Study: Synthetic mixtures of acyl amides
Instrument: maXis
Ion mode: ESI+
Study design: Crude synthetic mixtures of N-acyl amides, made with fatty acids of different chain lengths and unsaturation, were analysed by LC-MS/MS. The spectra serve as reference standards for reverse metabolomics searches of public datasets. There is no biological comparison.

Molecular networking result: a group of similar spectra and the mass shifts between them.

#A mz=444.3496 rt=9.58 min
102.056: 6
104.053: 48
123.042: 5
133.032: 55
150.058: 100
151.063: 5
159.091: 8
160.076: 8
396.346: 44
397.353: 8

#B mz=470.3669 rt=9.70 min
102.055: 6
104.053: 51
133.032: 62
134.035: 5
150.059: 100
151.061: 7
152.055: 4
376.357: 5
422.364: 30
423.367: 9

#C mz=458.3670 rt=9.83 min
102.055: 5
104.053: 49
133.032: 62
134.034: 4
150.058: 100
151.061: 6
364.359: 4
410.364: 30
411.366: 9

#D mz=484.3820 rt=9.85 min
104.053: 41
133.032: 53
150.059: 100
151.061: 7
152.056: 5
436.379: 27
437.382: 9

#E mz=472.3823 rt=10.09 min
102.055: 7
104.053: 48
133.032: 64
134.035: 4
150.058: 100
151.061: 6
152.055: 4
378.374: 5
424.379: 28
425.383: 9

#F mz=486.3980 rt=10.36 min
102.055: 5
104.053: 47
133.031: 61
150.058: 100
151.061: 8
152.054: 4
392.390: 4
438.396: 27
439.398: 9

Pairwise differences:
C to E: +14.015, +CH2
C to F: +28.031, +C2H4
C to B: +12.000, +C
C to D: +26.015, +C2H2
A to C: +14.017, +CH2

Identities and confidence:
C: [M+H]+ of C26H51NO3S; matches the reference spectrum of CCCCCCCCCCCCCCCCCCCCC(=O)NC(CCSC)C(=O)O. Branching and double-bond position are not determined by this spectrum.
E: The ion is C27H54NO3S+. Class: Carboxylic acids and derivatives.
F: Ion C28H56NO3S+, likely [M+H]+ of C28H55NO3S; structure open. Class: Carboxylic acids and derivatives.
B: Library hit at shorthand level: FA 22:1 amide of methionine | C27H51NO3S | [M+H]+. The chain is known only by its carbons and double bonds. (N-acyl amide)
D: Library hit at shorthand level: FA 23:1 amide of methionine | C28H53NO3S | [M+H]+. The chain is known only by its carbons and double bonds. Belongs to N-acyl amide.
A: The precursor loses CH4S (methanethiol) to 396.346. C25H49NO3S, [M+H]+, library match (level 2). SMILES C(CCCCCCCCCC)CCCCCCCCC(=O)NC(CCSC)C(=O)O Branching and double-bond position are not determined by this spectrum.
